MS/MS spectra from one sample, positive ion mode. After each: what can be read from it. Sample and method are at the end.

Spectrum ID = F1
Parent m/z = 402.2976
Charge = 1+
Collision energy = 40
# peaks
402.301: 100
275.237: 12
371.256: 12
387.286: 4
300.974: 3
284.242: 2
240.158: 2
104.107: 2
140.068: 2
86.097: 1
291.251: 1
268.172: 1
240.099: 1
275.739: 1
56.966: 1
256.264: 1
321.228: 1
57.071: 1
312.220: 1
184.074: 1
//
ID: C23H41NNaO3+; most likely C23H41NO3 as [M+Na]+. No structure assigned. Class: Carboxylic acids and derivatives. Another ion of the same compound would help confirm this. Confidence 0.90. Elutes at 9.6 min.
Assigned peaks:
  402.301 C23H41NNaO3+ precursor
  371.256 C22H36NaO3+ (CH5N lost)
  275.237 C19H31O+ (C4H10NNaO2 lost)
  256.264 C16H34NO+ (C7H7NaO2 lost)
  240.158 C11H23NNaO3+ (C12H18 lost)
  140.068 C5H11NNaO2+
  104.107 C5H14NO+
  86.097 C5H12N+
  57.071 C4H9+

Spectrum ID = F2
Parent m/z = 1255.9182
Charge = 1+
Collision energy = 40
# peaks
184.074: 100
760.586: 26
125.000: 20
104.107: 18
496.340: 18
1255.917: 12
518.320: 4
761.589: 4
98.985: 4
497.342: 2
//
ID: Unknown. Elutes at 9.6 min.

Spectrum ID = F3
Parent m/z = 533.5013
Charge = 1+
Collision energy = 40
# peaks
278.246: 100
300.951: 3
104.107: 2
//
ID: Ion formula C32H66N2NaO2+; adduct and structure open. Another ion of the same compound would help confirm this. Confidence 0.98. Elutes at 9.6 min.
Assigned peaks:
  278.246 C16H33NNaO+

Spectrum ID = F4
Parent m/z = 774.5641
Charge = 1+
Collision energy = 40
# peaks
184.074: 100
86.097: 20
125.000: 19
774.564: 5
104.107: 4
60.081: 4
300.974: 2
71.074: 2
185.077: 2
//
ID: Ion formula C42H81NO9P+; adduct and structure open. Class: Glycerophospholipids. Confidence 0.95. Elutes at 9.6 min.
Assigned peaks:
  774.564 C42H81NO9P+ precursor
  184.074 C5H15NO4P+
  125.000 C2H6O4P+
  104.107 C5H14NO+
  86.097 C5H12N+

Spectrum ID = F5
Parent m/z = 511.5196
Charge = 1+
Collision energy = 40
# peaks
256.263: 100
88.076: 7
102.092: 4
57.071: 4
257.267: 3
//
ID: Ion formula C32H67N2O2+; adduct and structure open. Class: Fatty Acyls. Confidence 1.00. Elutes at 9.6 min.
Assigned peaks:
  256.263 C16H34NO+
  102.092 C5H12NO+
  88.076 C4H10NO+

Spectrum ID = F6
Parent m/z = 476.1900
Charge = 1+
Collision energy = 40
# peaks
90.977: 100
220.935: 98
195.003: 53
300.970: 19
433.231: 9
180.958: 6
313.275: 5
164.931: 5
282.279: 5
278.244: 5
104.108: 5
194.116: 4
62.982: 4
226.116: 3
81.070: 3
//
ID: No annotation. Elutes at 9.6 min.

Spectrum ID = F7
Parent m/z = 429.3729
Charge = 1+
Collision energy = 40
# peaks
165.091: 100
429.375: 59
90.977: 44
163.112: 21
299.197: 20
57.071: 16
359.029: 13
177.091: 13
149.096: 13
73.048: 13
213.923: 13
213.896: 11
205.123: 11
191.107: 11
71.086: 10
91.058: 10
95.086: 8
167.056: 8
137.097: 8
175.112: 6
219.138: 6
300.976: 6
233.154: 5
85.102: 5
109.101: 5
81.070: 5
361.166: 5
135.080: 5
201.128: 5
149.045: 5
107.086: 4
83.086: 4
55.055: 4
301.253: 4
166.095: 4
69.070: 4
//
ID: Ion formula C29H49O2+; adduct and structure open. Confidence 0.96. Elutes at 9.8 min.
Assigned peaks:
  429.375 C29H49O2+ precursor
  301.253 C21H33O+ (C8H16O lost)
  233.154 C15H21O2+ (C14H28 lost)
  219.138 C14H19O2+
  205.123 C13H17O2+
  201.128 C14H17O+
  191.107 C12H15O2+
  177.091 C11H13O2+
  175.112 C12H15O+
  165.091 C10H13O2+
  163.112 C11H15O+
  149.096 C10H13O+
  137.097 C9H13O+
  135.080 C9H11O+
  109.101 C8H13+
  107.086 C8H11+
  95.086 C7H11+
  85.102 C6H13+
  83.086 C6H11+
  81.070 C6H9+
  71.086 C5H11+
  69.070 C5H9+
  57.071 C4H9+
  55.055 C4H7+

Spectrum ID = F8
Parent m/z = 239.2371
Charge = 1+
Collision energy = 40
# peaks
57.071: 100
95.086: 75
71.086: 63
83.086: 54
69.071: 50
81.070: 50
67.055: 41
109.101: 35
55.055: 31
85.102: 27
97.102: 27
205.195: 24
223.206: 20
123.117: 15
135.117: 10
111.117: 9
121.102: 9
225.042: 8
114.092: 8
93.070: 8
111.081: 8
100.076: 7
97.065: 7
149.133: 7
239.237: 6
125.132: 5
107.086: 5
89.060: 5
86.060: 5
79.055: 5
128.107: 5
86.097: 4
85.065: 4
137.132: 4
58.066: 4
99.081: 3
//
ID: Ion formula C16H31O+; adduct and structure open. Class: Fatty Acyls. Confidence 1.00. Elutes at 9.8 min.
Assigned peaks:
  239.237 C16H31O+ precursor
  223.206 C15H27O+ (CH4 lost)
  205.195 C15H25+ (CH6O lost)
  125.132 C9H17+ (C7H14O lost)
  123.117 C9H15+ (C7H16O lost)
  121.102 C9H13+ (C7H18O lost)
  111.117 C8H15+ (C8H16O lost)
  111.081 C7H11O+ (C9H20 lost)
  109.101 C8H13+ (C8H18O lost)
  107.086 C8H11+ (C8H20O lost)
  97.102 C7H13+ (C9H18O lost)
  97.065 C6H9O+ (C10H22 lost)
  95.086 C7H11+ (C9H20O lost)
  93.070 C7H9+ (C9H22O lost)
  85.102 C6H13+ (C10H18O lost)
  83.086 C6H11+ (C10H20O lost)
  81.070 C6H9+ (C10H22O lost)
  79.055 C6H7+ (C10H24O lost)
  71.086 C5H11+ (C11H20O lost)
  69.071 C5H9+ (C11H22O lost)
  67.055 C5H7+ (C11H24O lost)
  57.071 C4H9+ (C12H22O lost)
  55.055 C4H7+ (C12H24O lost)

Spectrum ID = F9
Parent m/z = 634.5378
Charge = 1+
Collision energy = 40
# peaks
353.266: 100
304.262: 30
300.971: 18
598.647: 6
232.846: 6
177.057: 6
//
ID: No annotation. Elutes at 9.8 min.

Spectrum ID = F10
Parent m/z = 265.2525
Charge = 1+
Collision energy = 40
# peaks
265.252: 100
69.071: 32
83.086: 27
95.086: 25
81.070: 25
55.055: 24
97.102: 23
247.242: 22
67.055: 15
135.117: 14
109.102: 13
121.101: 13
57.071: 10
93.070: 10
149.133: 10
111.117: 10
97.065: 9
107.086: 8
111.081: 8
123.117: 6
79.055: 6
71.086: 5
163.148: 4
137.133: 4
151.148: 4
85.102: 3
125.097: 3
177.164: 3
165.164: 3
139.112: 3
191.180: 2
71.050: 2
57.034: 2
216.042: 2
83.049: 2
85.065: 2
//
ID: Ion formula C18H33O+; adduct and structure open. Class: Fatty Acyls. Confidence 1.00. Elutes at 9.8 min.
Assigned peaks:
  265.252 C18H33O+ precursor
  247.242 C18H31+ (H2O lost)
  191.180 C14H23+ (C4H10O lost)
  177.164 C13H21+ (C5H12O lost)
  165.164 C12H21+ (C6H12O lost)
  163.148 C12H19+ (C6H14O lost)
  151.148 C11H19+ (C7H14O lost)
  149.133 C11H17+ (C7H16O lost)
  139.112 C9H15O+ (C9H18 lost)
  137.133 C10H17+ (C8H16O lost)
  135.117 C10H15+ (C8H18O lost)
  125.097 C8H13O+ (C10H20 lost)
  123.117 C9H15+ (C9H18O lost)
  121.101 C9H13+ (C9H20O lost)
  111.117 C8H15+ (C10H18O lost)
  111.081 C7H11O+ (C11H22 lost)
  109.102 C8H13+ (C10H20O lost)
  107.086 C8H11+ (C10H22O lost)
  97.102 C7H13+ (C11H20O lost)
  97.065 C6H9O+ (C12H24 lost)
  95.086 C7H11+ (C11H22O lost)
  93.070 C7H9+ (C11H24O lost)
  85.102 C6H13+ (C12H20O lost)
  85.065 C5H9O+ (C13H24 lost)
  83.086 C6H11+ (C12H22O lost)
  83.049 C5H7O+ (C13H26 lost)
  81.070 C6H9+ (C12H24O lost)
  79.055 C6H7+ (C12H26O lost)
  71.086 C5H11+ (C13H22O lost)
  71.050 C4H7O+ (C14H26 lost)
  69.071 C5H9+ (C13H24O lost)
  67.055 C5H7+ (C13H26O lost)
  57.071 C4H9+
  57.034 C3H5O+
  55.055 C4H7+

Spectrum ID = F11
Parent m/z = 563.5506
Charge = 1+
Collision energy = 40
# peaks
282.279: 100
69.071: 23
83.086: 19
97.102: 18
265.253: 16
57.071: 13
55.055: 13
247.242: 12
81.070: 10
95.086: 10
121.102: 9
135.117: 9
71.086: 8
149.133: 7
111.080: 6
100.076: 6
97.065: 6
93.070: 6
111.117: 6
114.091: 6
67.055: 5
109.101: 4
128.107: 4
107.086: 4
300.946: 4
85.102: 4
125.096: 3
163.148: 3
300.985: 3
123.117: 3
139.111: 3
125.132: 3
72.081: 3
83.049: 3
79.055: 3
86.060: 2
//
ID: Ion formula C36H71N2O2+; adduct and structure open. Class: Fatty Acyls. Confidence 1.00. Elutes at 9.8 min.
Assigned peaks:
  282.279 C18H36NO+
  265.253 C18H33O+
  149.133 C11H17+
  135.117 C10H15+
  128.107 C7H14NO+
  121.102 C9H13+
  114.091 C6H12NO+
  111.117 C8H15+
  111.080 C7H11O+
  109.101 C8H13+
  107.086 C8H11+
  100.076 C5H10NO+
  97.102 C7H13+
  97.065 C6H9O+
  95.086 C7H11+
  93.070 C7H9+
  83.086 C6H11+
  81.070 C6H9+
  71.086 C5H11+
  69.071 C5H9+
  67.055 C5H7+
  57.071 C4H9+
  55.055 C4H7+

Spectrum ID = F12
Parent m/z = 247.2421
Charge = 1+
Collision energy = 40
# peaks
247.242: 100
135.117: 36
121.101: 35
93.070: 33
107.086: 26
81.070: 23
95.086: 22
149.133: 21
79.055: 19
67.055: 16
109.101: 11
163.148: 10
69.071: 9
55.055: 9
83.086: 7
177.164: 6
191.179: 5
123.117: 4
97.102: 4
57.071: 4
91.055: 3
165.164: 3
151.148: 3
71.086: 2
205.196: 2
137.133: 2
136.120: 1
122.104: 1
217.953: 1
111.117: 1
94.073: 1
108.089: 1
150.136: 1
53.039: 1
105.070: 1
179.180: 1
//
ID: Ion formula C18H31+; adduct and structure open. Confidence 1.00. Elutes at 9.8 min.
Assigned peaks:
  247.242 C18H31+ precursor
  205.196 C15H25+ (C3H6 lost)
  191.179 C14H23+ (C4H8 lost)
  177.164 C13H21+ (C5H10 lost)
  165.164 C12H21+ (C6H10 lost)
  163.148 C12H19+ (C6H12 lost)
  151.148 C11H19+ (C7H12 lost)
  149.133 C11H17+ (C7H14 lost)
  137.133 C10H17+ (C8H14 lost)
  135.117 C10H15+ (C8H16 lost)
  123.117 C9H15+ (C9H16 lost)
  121.101 C9H13+ (C9H18 lost)
  109.101 C8H13+ (C10H18 lost)
  107.086 C8H11+ (C10H20 lost)
  97.102 C7H13+ (C11H18 lost)
  95.086 C7H11+ (C11H20 lost)
  93.070 C7H9+ (C11H22 lost)
  91.055 C7H7+ (C11H24 lost)
  83.086 C6H11+ (C12H20 lost)
  81.070 C6H9+ (C12H22 lost)
  79.055 C6H7+ (C12H24 lost)
  71.086 C5H11+ (C13H20 lost)
  69.071 C5H9+ (C13H22 lost)
  67.055 C5H7+ (C13H24 lost)
  57.071 C4H9+ (C14H22 lost)
  55.055 C4H7+ (C14H24 lost)

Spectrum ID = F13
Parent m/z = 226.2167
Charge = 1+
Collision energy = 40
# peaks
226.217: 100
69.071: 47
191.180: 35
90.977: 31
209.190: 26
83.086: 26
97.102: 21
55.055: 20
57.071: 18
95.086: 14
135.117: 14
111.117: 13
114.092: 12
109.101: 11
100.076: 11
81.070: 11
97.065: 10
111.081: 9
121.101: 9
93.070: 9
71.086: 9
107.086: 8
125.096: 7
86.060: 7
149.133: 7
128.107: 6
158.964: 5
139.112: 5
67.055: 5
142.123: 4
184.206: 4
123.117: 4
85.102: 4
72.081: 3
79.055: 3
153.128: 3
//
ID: Ion formula C14H28NO+; adduct and structure open. Class: Fatty Acyls. Confidence 1.00. Elutes at 9.8 min.
Assigned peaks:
  226.217 C14H28NO+ precursor
  209.190 C14H25O+ (NH3 lost)
  191.180 C14H23+ (H2O + NH3 lost)
  184.206 C12H26N+ (C2H2O lost)
  153.128 C10H17O+ (C4H11N lost)
  149.133 C11H17+ (C3H11NO lost)
  142.123 C8H16NO+ (C6H12 lost)
  139.112 C9H15O+ (C5H13N lost)
  128.107 C7H14NO+ (C7H14 lost)
  125.096 C8H13O+ (C6H15N lost)
  123.117 C9H15+ (C5H13NO lost)
  121.101 C9H13+ (C5H15NO lost)
  114.092 C6H12NO+ (C8H16 lost)
  111.117 C8H15+ (C6H13NO lost)
  111.081 C7H11O+ (C7H17N lost)
  109.101 C8H13+ (C6H15NO lost)
  107.086 C8H11+ (C6H17NO lost)
  100.076 C5H10NO+ (C9H18 lost)
  97.102 C7H13+ (C7H15NO lost)
  97.065 C6H9O+ (C8H19N lost)
  95.086 C7H11+ (C7H17NO lost)
  93.070 C7H9+ (C7H19NO lost)
  86.060 C4H8NO+ (C10H20 lost)
  85.102 C6H13+ (C8H15NO lost)
  83.086 C6H11+ (C8H17NO lost)
  81.070 C6H9+ (C8H19NO lost)
  79.055 C6H7+ (C8H21NO lost)
  72.081 C4H10N+ (C10H18O lost)
  71.086 C5H11+ (C9H17NO lost)
  69.071 C5H9+ (C9H19NO lost)
  67.055 C5H7+ (C9H21NO lost)
  57.071 C4H9+ (C10H19NO lost)
  55.055 C4H7+ (C10H21NO lost)

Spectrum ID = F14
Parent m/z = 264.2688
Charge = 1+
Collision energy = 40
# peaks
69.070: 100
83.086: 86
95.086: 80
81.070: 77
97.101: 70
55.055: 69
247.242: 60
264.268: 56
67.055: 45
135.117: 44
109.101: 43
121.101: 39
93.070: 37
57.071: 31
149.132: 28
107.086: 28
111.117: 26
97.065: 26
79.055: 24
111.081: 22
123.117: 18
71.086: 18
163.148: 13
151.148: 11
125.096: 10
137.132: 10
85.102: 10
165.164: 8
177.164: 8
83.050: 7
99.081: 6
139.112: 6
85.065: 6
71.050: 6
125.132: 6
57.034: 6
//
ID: Ion formula C18H34N+; adduct and structure open. Confidence 1.00. Elutes at 9.8 min.
Assigned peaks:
  264.268 C18H34N+ precursor
  247.242 C18H31+ (NH3 lost)
  177.164 C13H21+ (C5H13N lost)
  165.164 C12H21+ (C6H13N lost)
  163.148 C12H19+ (C6H15N lost)
  151.148 C11H19+ (C7H15N lost)
  149.132 C11H17+ (C7H17N lost)
  137.132 C10H17+ (C8H17N lost)
  135.117 C10H15+ (C8H19N lost)
  125.132 C9H17+ (C9H17N lost)
  123.117 C9H15+ (C9H19N lost)
  121.101 C9H13+ (C9H21N lost)
  111.117 C8H15+ (C10H19N lost)
  109.101 C8H13+ (C10H21N lost)
  107.086 C8H11+ (C10H23N lost)
  97.101 C7H13+ (C11H21N lost)
  95.086 C7H11+ (C11H23N lost)
  93.070 C7H9+ (C11H25N lost)
  85.102 C6H13+ (C12H21N lost)
  83.086 C6H11+ (C12H23N lost)
  81.070 C6H9+ (C12H25N lost)
  79.055 C6H7+ (C12H27N lost)
  71.086 C5H11+ (C13H23N lost)
  69.070 C5H9+ (C13H25N lost)
  67.055 C5H7+ (C13H27N lost)
  57.071 C4H9+
  55.055 C4H7+

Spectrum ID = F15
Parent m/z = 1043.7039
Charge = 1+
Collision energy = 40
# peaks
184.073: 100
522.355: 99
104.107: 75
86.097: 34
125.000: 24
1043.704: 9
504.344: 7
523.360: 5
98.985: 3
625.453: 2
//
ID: Ion formula C52H105N2O14P2+; adduct and structure open. Class: Glycerophospholipids. Confidence 0.99. Elutes at 9.8 min.
Assigned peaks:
  1043.704 C52H105N2O14P2+ precursor
  184.073 C5H15NO4P+
  125.000 C2H6O4P+
  104.107 C5H14NO+
  86.097 C5H12N+

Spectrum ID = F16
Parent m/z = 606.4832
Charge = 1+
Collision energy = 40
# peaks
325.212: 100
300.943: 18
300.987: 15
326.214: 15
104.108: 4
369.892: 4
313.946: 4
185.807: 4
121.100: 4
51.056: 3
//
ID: No confident match or formula. Elutes at 10.0 min.

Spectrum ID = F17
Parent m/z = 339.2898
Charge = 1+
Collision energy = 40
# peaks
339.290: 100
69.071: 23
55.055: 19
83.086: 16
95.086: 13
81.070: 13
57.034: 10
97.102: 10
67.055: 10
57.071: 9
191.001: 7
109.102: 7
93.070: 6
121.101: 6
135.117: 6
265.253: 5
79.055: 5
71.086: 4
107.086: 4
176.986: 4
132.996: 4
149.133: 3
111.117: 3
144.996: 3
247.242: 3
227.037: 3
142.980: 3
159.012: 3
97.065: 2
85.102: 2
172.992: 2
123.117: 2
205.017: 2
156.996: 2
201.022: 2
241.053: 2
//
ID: Ion formula C21H39O3+; adduct and structure open. Class: Glycerolipids. Possibly formed in the source. Confidence 1.00. Elutes at 10.0 min.
Assigned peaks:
  339.290 C21H39O3+ precursor
  265.253 C18H33O+ (C3H6O2 lost)
  247.242 C18H31+ (C3H8O3 lost)
  149.133 C11H17+ (C10H22O3 lost)
  135.117 C10H15+
  123.117 C9H15+
  121.101 C9H13+
  111.117 C8H15+
  109.102 C8H13+
  107.086 C8H11+
  97.102 C7H13+
  97.065 C6H9O+
  95.086 C7H11+
  93.070 C7H9+
  85.102 C6H13+
  83.086 C6H11+
  81.070 C6H9+
  79.055 C6H7+
  71.086 C5H11+
  69.071 C5H9+
  67.055 C5H7+
  57.071 C4H9+
  57.034 C3H5O+
  55.055 C4H7+

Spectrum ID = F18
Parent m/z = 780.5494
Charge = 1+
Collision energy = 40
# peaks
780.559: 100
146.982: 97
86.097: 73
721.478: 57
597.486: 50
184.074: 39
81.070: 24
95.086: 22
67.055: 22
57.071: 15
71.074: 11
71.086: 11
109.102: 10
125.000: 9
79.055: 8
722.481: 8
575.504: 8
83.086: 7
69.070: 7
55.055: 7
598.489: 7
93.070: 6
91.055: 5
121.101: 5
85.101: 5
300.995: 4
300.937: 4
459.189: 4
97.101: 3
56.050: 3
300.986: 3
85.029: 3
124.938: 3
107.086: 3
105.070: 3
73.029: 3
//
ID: No annotation. Elutes at 10.0 min.

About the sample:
Species: Triticum aestivum
Instrument: Thermo Q Exactive HF-X Orbitrap
Sample metadata: material: grain; extract: 80% methanol; strain: Zhoumai 22; method: positive polarity, C18; cultivar: ZM22; chromatography: Reversed phase; Thermo Hypersil GOLD C18 (100 x 2.1mm, 1.9um)
Project: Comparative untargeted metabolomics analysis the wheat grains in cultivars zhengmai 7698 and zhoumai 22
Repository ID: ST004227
